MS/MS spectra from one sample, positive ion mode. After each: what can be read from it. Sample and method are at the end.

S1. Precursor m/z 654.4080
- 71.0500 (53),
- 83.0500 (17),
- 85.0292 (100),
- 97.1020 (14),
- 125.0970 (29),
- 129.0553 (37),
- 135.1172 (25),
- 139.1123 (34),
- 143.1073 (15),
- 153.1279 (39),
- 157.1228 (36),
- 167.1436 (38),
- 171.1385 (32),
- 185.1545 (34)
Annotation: Likely formula C31H56O13 ([M+NH4]+, ion C31H60NO13+). Likely class: Fatty Acyls. Confidence 0.94. RT 15.9 min.
Assigned peaks: 71.0500 C4H7O+; 83.0500 C5H7O+; 85.0292 C4H5O2+; 97.1020 C7H13+; 125.0970 C8H13O+; 129.0553 C6H9O3+; 135.1172 C10H15+; 139.1123 C9H15O+; 143.1073 C8H15O2+; 153.1279 C10H17O+; 157.1228 C9H17O2+; 167.1436 C11H19O+; 171.1385 C10H19O2+; 185.1545 C11H21O2+

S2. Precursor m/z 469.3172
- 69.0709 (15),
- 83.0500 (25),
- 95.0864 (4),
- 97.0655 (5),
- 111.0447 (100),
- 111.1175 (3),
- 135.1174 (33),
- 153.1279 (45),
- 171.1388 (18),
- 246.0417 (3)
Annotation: Ion formula C26H45O7+; adduct and structure open. Confidence 0.96. RT 16.1 min.
Assigned peaks: 69.0709 C5H9+; 83.0500 C5H7O+; 97.0655 C6H9O+; 111.0447 C6H7O2+; 135.1174 C10H15+; 153.1279 C10H17O+; 171.1388 C10H19O2+

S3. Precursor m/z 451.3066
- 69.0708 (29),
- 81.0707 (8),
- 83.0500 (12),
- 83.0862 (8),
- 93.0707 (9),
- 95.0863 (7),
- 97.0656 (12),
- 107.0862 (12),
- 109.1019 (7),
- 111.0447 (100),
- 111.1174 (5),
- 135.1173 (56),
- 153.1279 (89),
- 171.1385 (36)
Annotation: Ion formula C26H43O6+; adduct and structure open. Another ion of the same compound would help confirm this. Confidence 0.94. RT 16.1 min.
Assigned peaks: 69.0708 C5H9+; 81.0707 C6H9+; 83.0500 C5H7O+; 83.0862 C6H11+; 93.0707 C7H9+; 95.0863 C7H11+; 97.0656 C6H9O+; 107.0862 C8H11+; 109.1019 C8H13+; 111.0447 C6H7O2+; 111.1174 C8H15+; 135.1173 C10H15+; 153.1279 C10H17O+; 171.1385 C10H19O2+

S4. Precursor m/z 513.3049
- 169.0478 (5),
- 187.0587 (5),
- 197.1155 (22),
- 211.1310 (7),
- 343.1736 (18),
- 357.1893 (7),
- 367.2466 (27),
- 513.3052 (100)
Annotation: Likely formula C25H46O9 ([M+Na]+, ion C25H46NaO9+). Likely class: Fatty Acyls. Confidence 1.00. RT 15.9 min.
Structure candidates for C25H46O9 [M+Na]+, most likely first: CCCCCCCC(CC(=O)O)OC(=O)CC(CCCCCC)OC1OC(C)C(O)C(O)C1O: 0.24; CCCCCCCC(CC(=O)OC(CCCCCC)CC(=O)O)OC1OC(C)C(O)C(O)C1O (in silico): 0.03; not listed: 0.73
Assigned peaks: 169.0478 C6H10NaO4+; 187.0587 C6H12NaO5+; 197.1155 C9H18NaO3+; 211.1310 C10H20NaO3+; 343.1736 C15H28NaO7+; 357.1893 C16H30NaO7+; 367.2466 C19H36NaO5+; 513.3052 C25H46NaO9+ (precursor)

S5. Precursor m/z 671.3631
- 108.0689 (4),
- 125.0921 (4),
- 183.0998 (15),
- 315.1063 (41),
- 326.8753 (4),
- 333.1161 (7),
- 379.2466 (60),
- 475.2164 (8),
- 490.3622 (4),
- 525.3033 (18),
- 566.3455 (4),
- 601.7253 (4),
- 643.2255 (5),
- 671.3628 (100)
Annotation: Likely formula C32H56O13 ([M+Na]+, ion C32H56NaO13+). Another ion of the same compound would help confirm this. Confidence 0.93. RT 15.8 min.
Assigned peaks: 183.0998 C8H16NaO3+; 315.1063 C12H20NaO8+; 333.1161 C12H22NaO9+; 379.2466 C20H36NaO5+; 475.2164 C20H36NaO11+; 671.3628 C32H56NaO13+ (precursor)

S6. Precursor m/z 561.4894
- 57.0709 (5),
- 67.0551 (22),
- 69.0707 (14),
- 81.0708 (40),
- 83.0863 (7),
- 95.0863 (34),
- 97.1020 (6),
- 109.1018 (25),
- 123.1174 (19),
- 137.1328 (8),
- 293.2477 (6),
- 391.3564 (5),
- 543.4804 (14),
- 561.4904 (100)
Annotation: Ion formula C36H65O4+; adduct and structure open. Confidence 0.99. RT 15.8 min.
Assigned peaks: 57.0709 C4H9+; 67.0551 C5H7+; 69.0707 C5H9+; 81.0708 C6H9+; 83.0863 C6H11+; 95.0863 C7H11+; 97.1020 C7H13+; 109.1018 C8H13+; 123.1174 C9H15+; 137.1328 C10H17+; 543.4804 C36H63O3+ (H2O lost); 561.4904 C36H65O4+ (precursor)

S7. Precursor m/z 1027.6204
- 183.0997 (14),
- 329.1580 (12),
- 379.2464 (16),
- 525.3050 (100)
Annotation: Not annotated. RT 16.0 min.

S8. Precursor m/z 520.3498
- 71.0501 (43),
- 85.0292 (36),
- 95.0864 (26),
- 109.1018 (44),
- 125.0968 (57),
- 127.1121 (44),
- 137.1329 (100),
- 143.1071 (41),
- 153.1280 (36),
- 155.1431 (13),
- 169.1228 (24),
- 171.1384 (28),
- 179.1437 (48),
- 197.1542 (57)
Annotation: Likely formula C26H46O9 ([M+NH4]+, ion C26H50NO9+). Confidence 0.91. RT 15.9 min.
Assigned peaks: 71.0501 C4H7O+; 85.0292 C4H5O2+; 95.0864 C7H11+; 109.1018 C8H13+; 125.0968 C8H13O+; 127.1121 C8H15O+; 137.1329 C10H17+; 143.1071 C8H15O2+; 153.1280 C10H17O+; 155.1431 C10H19O+; 169.1228 C10H17O2+; 171.1384 C10H19O2+; 179.1437 C12H19O+; 197.1542 C12H21O2+

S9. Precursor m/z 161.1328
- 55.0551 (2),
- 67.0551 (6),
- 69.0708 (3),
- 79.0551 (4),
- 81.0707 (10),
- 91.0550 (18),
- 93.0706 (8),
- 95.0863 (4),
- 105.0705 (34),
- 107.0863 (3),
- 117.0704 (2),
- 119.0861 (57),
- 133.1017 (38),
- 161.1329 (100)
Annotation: Ion formula C12H17+; adduct and structure open. Confidence 0.99. RT 16.5 min.
Assigned peaks: 55.0551 C4H7+; 67.0551 C5H7+ (C7H10 lost); 69.0708 C5H9+ (C7H8 lost); 79.0551 C6H7+ (C6H10 lost); 81.0707 C6H9+ (C6H8 lost); 91.0550 C7H7+ (C5H10 lost); 93.0706 C7H9+ (C5H8 lost); 95.0863 C7H11+ (C5H6 lost); 105.0705 C8H9+ (C4H8 lost); 107.0863 C8H11+ (C4H6 lost); 119.0861 C9H11+ (C3H6 lost); 133.1017 C10H13+ (C2H4 lost); 161.1329 C12H17+ (precursor)

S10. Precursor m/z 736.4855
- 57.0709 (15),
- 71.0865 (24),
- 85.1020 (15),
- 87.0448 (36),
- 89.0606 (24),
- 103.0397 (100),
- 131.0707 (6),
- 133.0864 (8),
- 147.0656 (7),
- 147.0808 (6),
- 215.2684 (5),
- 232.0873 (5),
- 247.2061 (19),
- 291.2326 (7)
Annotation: Likely formula C37H66O13 ([M+NH4]+, ion C37H70NO13+). Likely class: Phenol ethers. Confidence 0.97. RT 16.2 min.
Structure candidates for C37H66O13 [M+NH4]+, most likely first: CCCCCCCCCc1ccc(OCCOCCOCCOCCOCCOCCOCCOCCOCCOCCOCC(=O)O)cc1: 0.45; CCC(C)CCC(CC)c1ccc(OCCOCCOCCOCCOCCOCCOCCOCCOCCOCCOCC(=O)O)cc1: 0.07; not listed: 0.48
Assigned peaks: 57.0709 C4H9+; 71.0865 C5H11+; 85.1020 C6H13+; 87.0448 C4H7O2+; 89.0606 C4H9O2+; 103.0397 C4H7O3+; 131.0707 C6H11O3+; 133.0864 C6H13O3+; 147.0656 C6H11O4+; 147.0808 C10H11O+; 247.2061 C17H27O+; 291.2326 C19H31O2+

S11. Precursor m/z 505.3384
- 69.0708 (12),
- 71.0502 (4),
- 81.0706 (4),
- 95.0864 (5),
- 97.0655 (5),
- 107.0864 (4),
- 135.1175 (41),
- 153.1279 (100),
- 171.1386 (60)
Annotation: C26H48O9, [M+H]+: Rha-C10-C10 or an isomer (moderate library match). C1(OC(CCCCCCC)CC(=O)OC(CCCCCCC)CC(=O)O)OC(C)C(O)C(O)C1O. Compound class: Lipids and lipid-like molecules / Fatty Acyls. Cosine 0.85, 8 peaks. RT 16.2 min.
Assigned peaks: 81.0706 C6H9+; 95.0864 C7H11+; 97.0655 C6H9O+; 107.0864 C8H11+; 135.1175 C10H15+; 153.1279 C10H17O+; 171.1386 C10H19O2+

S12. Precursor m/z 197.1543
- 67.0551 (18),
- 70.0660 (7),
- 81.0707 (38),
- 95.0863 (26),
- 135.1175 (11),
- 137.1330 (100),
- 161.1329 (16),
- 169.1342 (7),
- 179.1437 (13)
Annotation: Ion formula C12H21O2+; adduct and structure open. Confidence 1.00. RT 16.4 min.
Assigned peaks: 67.0551 C5H7+; 81.0707 C6H9+; 95.0863 C7H11+; 135.1175 C10H15+ (C2H6O2 lost); 137.1330 C10H17+ (C2H4O2 lost); 161.1329 C12H17+ (2 H2O lost); 179.1437 C12H19O+ (H2O lost)

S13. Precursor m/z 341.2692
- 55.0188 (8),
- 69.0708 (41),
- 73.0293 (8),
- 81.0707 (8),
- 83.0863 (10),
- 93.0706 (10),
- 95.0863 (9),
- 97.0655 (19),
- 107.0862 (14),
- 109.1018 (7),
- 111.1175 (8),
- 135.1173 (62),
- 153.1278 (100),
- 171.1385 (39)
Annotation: Ion formula C20H37O4+; adduct and structure open. Confidence 1.00. RT 16.1 min.
Assigned peaks: 55.0188 C3H3O+; 69.0708 C5H9+; 73.0293 C3H5O2+; 81.0707 C6H9+; 83.0863 C6H11+; 93.0706 C7H9+; 95.0863 C7H11+; 97.0655 C6H9O+; 107.0862 C8H11+; 109.1018 C8H13+; 111.1175 C8H15+; 135.1173 C10H15+; 153.1278 C10H17O+; 171.1385 C10H19O2+

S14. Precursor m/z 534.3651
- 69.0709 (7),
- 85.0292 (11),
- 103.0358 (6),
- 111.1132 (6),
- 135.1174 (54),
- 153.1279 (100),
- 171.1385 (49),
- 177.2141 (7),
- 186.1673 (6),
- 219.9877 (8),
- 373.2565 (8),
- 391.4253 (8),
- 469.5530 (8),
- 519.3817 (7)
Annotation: Ion formula C27H52NO9+; adduct and structure open. Confidence 0.98. RT 16.3 min.
Assigned peaks: 69.0709 C5H9+; 85.0292 C4H5O2+; 135.1174 C10H15+; 153.1279 C10H17O+; 171.1385 C10H19O2+

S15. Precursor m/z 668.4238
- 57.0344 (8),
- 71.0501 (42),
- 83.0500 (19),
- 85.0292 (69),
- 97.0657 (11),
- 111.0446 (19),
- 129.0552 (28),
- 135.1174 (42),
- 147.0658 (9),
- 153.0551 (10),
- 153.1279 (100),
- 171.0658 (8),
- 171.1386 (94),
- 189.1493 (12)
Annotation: Likely formula C32H58O13 ([M+NH4]+, ion C32H62NO13+). Confidence 0.99. RT 16.4 min.
Structure candidates for C32H58O13 [M+NH4]+, most likely first: Rha-Rha-C10-C10, CCCCCCCC(CC(=O)O)OC(=O)CC(CCCCCCC)OC1OC(C)C(O)C(O)C1OC1OC(C)C(O)C(O)C1O: 0.17; CCCCCCCC(CC(=O)O)OC(=O)CC(CCCCCCC)OC1OC(C)C(O)C(OC2OC(C)C(O)C(O)C2O)C1O: 0.06; not listed: 0.77
Assigned peaks: 57.0344 C3H5O+; 71.0501 C4H7O+; 83.0500 C5H7O+; 85.0292 C4H5O2+; 97.0657 C6H9O+; 111.0446 C6H7O2+; 129.0552 C6H9O3+; 135.1174 C10H15+; 147.0658 C6H11O4+; 153.0551 C8H9O3+; 153.1279 C10H17O+; 171.0658 C8H11O4+; 171.1386 C10H19O2+; 189.1493 C10H21O3+

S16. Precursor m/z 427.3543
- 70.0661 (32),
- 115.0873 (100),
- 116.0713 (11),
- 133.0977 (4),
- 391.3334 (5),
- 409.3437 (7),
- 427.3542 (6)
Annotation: Ion formula C24H47N2O4+; adduct and structure open. Likely class: Carboxylic acids and derivatives. Confidence 1.00. RT 16.2 min.
Assigned peaks: 70.0661 C4H8N+; 115.0873 C5H11N2O+; 116.0713 C5H10NO2+; 391.3334 C24H43N2O2+ (2 H2O lost); 409.3437 C24H45N2O3+ (H2O lost); 427.3542 C24H47N2O4+ (precursor)

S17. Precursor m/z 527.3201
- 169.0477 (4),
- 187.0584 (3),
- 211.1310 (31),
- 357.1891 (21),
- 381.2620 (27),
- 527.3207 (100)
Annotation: Rha-C10-C10, CCCCCCCC(CC(=O)O)OC(=O)CC(CCCCCCC)OC1OC(C)C(O)C(O)C1O or a close isomer (C26H48O9, [M+Na]+). Likely class: Fatty Acyls. Confidence 0.94. RT 16.2 min.
Structure candidates for C26H48O9 [M+Na]+, most likely first: Rha-C10-C10, CCCCCCCC(CC(=O)O)OC(=O)CC(CCCCCCC)OC1OC(C)C(O)C(O)C1O: 0.40; not listed: 0.60
Assigned peaks: 169.0477 C6H10NaO4+; 187.0584 C6H12NaO5+; 211.1310 C10H20NaO3+; 357.1891 C16H30NaO7+; 381.2620 C20H38NaO5+; 527.3207 C26H48NaO9+ (precursor)

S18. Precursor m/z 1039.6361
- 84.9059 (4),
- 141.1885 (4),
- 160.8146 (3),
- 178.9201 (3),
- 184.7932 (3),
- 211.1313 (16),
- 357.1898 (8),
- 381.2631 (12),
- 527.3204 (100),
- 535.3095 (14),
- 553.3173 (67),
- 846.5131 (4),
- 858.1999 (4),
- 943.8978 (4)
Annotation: Unknown. RT 16.3 min.

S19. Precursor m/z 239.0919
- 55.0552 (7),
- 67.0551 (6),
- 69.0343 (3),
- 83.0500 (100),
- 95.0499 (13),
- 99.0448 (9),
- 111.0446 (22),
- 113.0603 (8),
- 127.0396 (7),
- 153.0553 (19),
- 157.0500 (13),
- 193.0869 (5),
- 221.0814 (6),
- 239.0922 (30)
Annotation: Ion formula C12H15O5+; adduct and structure open. Confidence 0.96. RT 16.2 min.
Assigned peaks: 55.0552 C4H7+; 67.0551 C5H7+; 83.0500 C5H7O+; 95.0499 C6H7O+; 99.0448 C5H7O2+; 111.0446 C6H7O2+; 113.0603 C6H9O2+; 127.0396 C6H7O3+; 153.0553 C8H9O3+ (C4H6O2 lost); 157.0500 C7H9O4+ (C5H6O lost); 193.0869 C11H13O3+ (CH2O2 lost); 221.0814 C12H13O4+ (H2O lost); 239.0922 C12H15O5+ (precursor)

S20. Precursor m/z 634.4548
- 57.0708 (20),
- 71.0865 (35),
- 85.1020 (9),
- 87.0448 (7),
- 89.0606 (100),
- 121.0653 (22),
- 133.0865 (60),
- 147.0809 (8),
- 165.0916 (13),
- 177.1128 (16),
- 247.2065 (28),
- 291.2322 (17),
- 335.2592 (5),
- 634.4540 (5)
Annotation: C33H60O10, seen as [M+NH4]+. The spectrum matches Nonoxynol-9, C(COCCOCCOCCO)OCCOCCOCCOCCOCCOc1ccc(CCCCCCCCC)cc1 (MSI level 2). Belongs to Benzenoids / Phenol ethers. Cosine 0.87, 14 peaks. RT 16.0 min.
Assigned peaks: 57.0708 C4H9+; 71.0865 C5H11+; 85.1020 C6H13+; 87.0448 C4H7O2+; 89.0606 C4H9O2+; 121.0653 C8H9O+; 133.0865 C6H13O3+; 147.0809 C10H11O+; 165.0916 C10H13O2+; 177.1128 C8H17O4+; 247.2065 C17H27O+; 291.2322 C19H31O2+; 335.2592 C21H35O3+; 634.4540 C33H64NO10+ (precursor)

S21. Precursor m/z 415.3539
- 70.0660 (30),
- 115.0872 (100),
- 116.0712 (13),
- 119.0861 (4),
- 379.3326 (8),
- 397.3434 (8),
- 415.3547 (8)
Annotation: Likely formula C23H46N2O4 ([M+H]+, ion C23H47N2O4+). Likely class: Carboxylic acids and derivatives. Confidence 1.00. RT 16.3 min.
Structure candidates for C23H46N2O4 [M+H]+, most likely first: 3-hydroxyoctadecanoyl ornithine, CCCCCCCCCCCCCCCC(O)CC(=O)NC(CCCN)C(=O)O: 0.19; not listed: 0.81
Assigned peaks: 70.0660 C4H8N+; 115.0872 C5H11N2O+; 116.0712 C5H10NO2+; 379.3326 C23H43N2O2+ (2 H2O lost); 397.3434 C23H45N2O3+ (H2O lost); 415.3547 C23H47N2O4+ (precursor)

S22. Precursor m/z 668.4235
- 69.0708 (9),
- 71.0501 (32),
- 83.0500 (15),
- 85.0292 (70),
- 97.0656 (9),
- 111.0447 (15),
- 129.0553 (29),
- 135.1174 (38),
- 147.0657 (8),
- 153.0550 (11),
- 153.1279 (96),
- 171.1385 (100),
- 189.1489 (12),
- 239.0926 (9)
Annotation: Likely formula C32H58O13 ([M+NH4]+, ion C32H62NO13+). Confidence 0.99. RT 16.1 min.
Structure candidates for C32H58O13 [M+NH4]+, most likely first: Rha-Rha-C10-C10, CCCCCCCC(CC(=O)O)OC(=O)CC(CCCCCCC)OC1OC(C)C(O)C(O)C1OC1OC(C)C(O)C(O)C1O: 0.17; CCCCCCCC(CC(=O)O)OC(=O)CC(CCCCCCC)OC1OC(C)C(O)C(OC2OC(C)C(O)C(O)C2O)C1O: 0.06; not listed: 0.77
Assigned peaks: 69.0708 C5H9+; 71.0501 C4H7O+; 83.0500 C5H7O+; 85.0292 C4H5O2+; 97.0656 C6H9O+; 111.0447 C6H7O2+; 129.0553 C6H9O3+; 135.1174 C10H15+; 147.0657 C6H11O4+; 153.0550 C8H9O3+; 153.1279 C10H17O+; 171.1385 C10H19O2+; 189.1489 C10H21O3+; 239.0926 C12H15O5+

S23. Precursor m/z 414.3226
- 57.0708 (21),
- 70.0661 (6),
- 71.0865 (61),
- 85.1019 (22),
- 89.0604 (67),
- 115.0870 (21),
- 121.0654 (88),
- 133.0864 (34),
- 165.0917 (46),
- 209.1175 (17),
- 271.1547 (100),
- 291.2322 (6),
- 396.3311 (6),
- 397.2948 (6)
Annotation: Ion formula C23H44NO5+; adduct and structure open. Confidence 1.00. RT 16.1 min.
Assigned peaks: 57.0708 C4H9+; 71.0865 C5H11+; 85.1019 C6H13+; 121.0654 C8H9O+; 165.0917 C10H13O2+; 209.1175 C12H17O3+; 271.1547 C14H23O5+

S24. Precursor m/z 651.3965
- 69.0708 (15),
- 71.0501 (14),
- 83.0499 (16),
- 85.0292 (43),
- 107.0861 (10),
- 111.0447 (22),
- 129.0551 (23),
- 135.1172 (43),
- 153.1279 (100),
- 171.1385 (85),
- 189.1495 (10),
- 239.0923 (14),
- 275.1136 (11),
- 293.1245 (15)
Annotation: Ion formula C32H59O13+; adduct and structure open. Confidence 1.00. RT 16.1 min.
Assigned peaks: 69.0708 C5H9+; 71.0501 C4H7O+; 83.0499 C5H7O+; 85.0292 C4H5O2+; 107.0861 C8H11+; 111.0447 C6H7O2+; 129.0551 C6H9O3+; 135.1172 C10H15+; 153.1279 C10H17O+; 171.1385 C10H19O2+; 189.1495 C10H21O3+; 239.0923 C12H15O5+; 275.1136 C12H19O7+; 293.1245 C12H21O8+

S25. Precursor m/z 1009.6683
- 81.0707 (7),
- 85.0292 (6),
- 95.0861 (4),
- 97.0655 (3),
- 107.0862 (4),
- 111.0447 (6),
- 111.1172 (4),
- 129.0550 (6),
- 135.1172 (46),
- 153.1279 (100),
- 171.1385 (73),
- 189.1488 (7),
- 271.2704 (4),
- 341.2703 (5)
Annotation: Ion formula C52H97O18+; adduct and structure open. Another ion of the same compound would help confirm this. Confidence 0.96. RT 16.3 min.
Assigned peaks: 81.0707 C6H9+; 85.0292 C4H5O2+; 111.0447 C6H7O2+; 129.0550 C6H9O3+; 135.1172 C10H15+; 153.1279 C10H17O+; 171.1385 C10H19O2+; 189.1488 C10H21O3+; 341.2703 C20H37O4+

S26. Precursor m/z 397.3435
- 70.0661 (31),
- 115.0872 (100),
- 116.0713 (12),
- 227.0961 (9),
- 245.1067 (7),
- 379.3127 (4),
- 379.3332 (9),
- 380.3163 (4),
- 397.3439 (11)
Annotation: Likely formula C23H44N2O3 ([M+H]+, ion C23H45N2O3+). Likely class: Carboxylic acids and derivatives. Confidence 0.94. RT 16.3 min.
Assigned peaks: 70.0661 C4H8N+; 115.0872 C5H11N2O+; 116.0713 C5H10NO2+; 379.3332 C23H43N2O2+ (H2O lost); 397.3439 C23H45N2O3+ (precursor)

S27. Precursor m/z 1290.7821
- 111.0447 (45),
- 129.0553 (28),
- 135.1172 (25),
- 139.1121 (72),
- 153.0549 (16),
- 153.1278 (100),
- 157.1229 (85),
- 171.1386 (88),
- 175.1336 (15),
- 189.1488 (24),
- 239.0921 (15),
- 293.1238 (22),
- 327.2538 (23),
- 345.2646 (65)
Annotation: Likely formula C31H56O13 ([2M+NH4]+, ion C62H116NO26+). Likely class: Fatty Acyls. Another ion of the same compound would help confirm this. Confidence 0.92. RT 15.8 min.
Assigned peaks: 111.0447 C6H7O2+; 129.0553 C6H9O3+; 135.1172 C10H15+; 139.1121 C9H15O+; 153.0549 C8H9O3+; 153.1278 C10H17O+; 157.1229 C9H17O2+; 171.1386 C10H19O2+; 175.1336 C9H19O3+; 189.1488 C10H21O3+; 239.0921 C12H15O5+; 293.1238 C12H21O8+; 327.2538 C19H35O4+; 345.2646 C19H37O5+

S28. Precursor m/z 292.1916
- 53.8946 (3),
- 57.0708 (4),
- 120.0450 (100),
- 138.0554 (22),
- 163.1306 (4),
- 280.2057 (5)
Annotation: Likely formula C17H25NO3 ([M+H]+, ion C17H26NO3+). Likely class: Benzene and substituted derivatives. Confidence 0.93. RT 16.0 min.
Structure candidates for C17H25NO3 [M+H]+, most likely first: 2-(decanoylamino)benzoic acid, CCCCCCCCCC(=O)Nc1ccccc1C(=O)O: 0.46; ethyl 2-(2-ethylhexanoylamino)benzoate, CCCCC(CC)C(=O)Nc1ccccc1C(=O)OCC: 0.04; not listed: 0.50
Assigned peaks: 57.0708 C4H9+; 120.0450 C7H6NO+; 138.0554 C7H8NO2+

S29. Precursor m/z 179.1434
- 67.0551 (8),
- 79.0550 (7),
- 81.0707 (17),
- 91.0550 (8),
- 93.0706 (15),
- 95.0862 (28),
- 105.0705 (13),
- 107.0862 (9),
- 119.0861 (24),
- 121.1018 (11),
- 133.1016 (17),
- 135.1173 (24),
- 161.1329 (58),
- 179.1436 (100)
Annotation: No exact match. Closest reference: 12-Hydroxy lauric acid, O=C(O)CCCCCCCCCCCO ([M+H-2H2O]+ 181.1587), shifted by -2.0157 (-H2). That gives C12H19O+. The scaffold is a hypothesis. RT 16.5 min.
Assigned peaks: 67.0551 C5H7+; 79.0550 C6H7+; 81.0707 C6H9+ (C6H10O lost); 91.0550 C7H7+ (C5H12O lost); 93.0706 C7H9+ (C5H10O lost); 95.0862 C7H11+ (C5H8O lost); 105.0705 C8H9+ (C4H10O lost); 107.0862 C8H11+ (C4H8O lost); 119.0861 C9H11+ (C3H8O lost); 121.1018 C9H13+ (C3H6O lost); 133.1016 C10H13+ (C2H6O lost); 135.1173 C10H15+ (C2H4O lost); 161.1329 C12H17+ (H2O lost); 179.1436 C12H19O+ (precursor)

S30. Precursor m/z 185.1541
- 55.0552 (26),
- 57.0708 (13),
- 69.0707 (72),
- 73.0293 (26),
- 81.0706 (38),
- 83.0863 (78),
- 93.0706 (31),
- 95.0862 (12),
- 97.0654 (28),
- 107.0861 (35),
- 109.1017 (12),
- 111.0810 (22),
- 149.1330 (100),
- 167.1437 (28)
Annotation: Ion formula C11H21O2+; adduct and structure open. Confidence 1.00. RT 16.4 min.
Assigned peaks: 55.0552 C4H7+; 57.0708 C4H9+; 69.0707 C5H9+; 73.0293 C3H5O2+; 81.0706 C6H9+; 83.0863 C6H11+; 93.0706 C7H9+ (C4H12O2 lost); 95.0862 C7H11+ (C4H10O2 lost); 97.0654 C6H9O+ (C5H12O lost); 107.0861 C8H11+ (C3H10O2 lost); 109.1017 C8H13+ (C3H8O2 lost); 111.0810 C7H11O+ (C4H10O lost); 149.1330 C11H17+ (2 H2O lost); 167.1437 C11H19O+ (H2O lost)

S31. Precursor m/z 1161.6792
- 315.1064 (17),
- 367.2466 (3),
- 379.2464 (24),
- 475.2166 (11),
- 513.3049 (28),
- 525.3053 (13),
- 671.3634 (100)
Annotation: Not annotated. RT 15.9 min.

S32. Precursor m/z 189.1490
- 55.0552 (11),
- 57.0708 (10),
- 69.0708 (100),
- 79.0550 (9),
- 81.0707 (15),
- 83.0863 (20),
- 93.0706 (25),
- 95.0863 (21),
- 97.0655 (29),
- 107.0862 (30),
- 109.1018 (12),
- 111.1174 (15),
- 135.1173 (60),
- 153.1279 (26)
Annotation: Ion formula C10H21O3+; adduct and structure open. Confidence 1.00. RT 16.1 min.
Assigned peaks: 55.0552 C4H7+; 57.0708 C4H9+; 69.0708 C5H9+; 79.0550 C6H7+; 81.0707 C6H9+; 83.0863 C6H11+; 93.0706 C7H9+ (C3H12O3 lost); 95.0863 C7H11+ (C3H10O3 lost); 97.0655 C6H9O+ (C4H12O2 lost); 107.0862 C8H11+ (C2H10O3 lost); 109.1018 C8H13+ (C2H8O3 lost); 111.1174 C8H15+ (C2H6O3 lost); 135.1173 C10H15+ (3 H2O lost); 153.1279 C10H17O+ (2 H2O lost)

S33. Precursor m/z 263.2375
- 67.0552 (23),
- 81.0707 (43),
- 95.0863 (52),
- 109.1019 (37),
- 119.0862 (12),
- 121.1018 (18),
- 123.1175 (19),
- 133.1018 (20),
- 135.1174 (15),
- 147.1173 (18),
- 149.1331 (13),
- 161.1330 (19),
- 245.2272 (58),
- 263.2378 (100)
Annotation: Ion formula C18H31O+; adduct and structure open. Likely class: Fatty Acyls. Confidence 1.00. RT 15.8 min.
Assigned peaks: 67.0552 C5H7+; 81.0707 C6H9+; 95.0863 C7H11+; 109.1019 C8H13+; 119.0862 C9H11+; 121.1018 C9H13+; 123.1175 C9H15+; 133.1018 C10H13+; 135.1174 C10H15+; 147.1173 C11H15+; 149.1331 C11H17+; 161.1330 C12H17+; 245.2272 C18H29+ (H2O lost); 263.2378 C18H31O+ (precursor)

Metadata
Source: Pseudomonas putida
Instrument: Q Exactive
Preparation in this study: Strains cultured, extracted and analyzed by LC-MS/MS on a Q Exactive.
Sample metadata: strain: NA-1
Title: Tiny Earth JGI strains Batch 1
MassIVE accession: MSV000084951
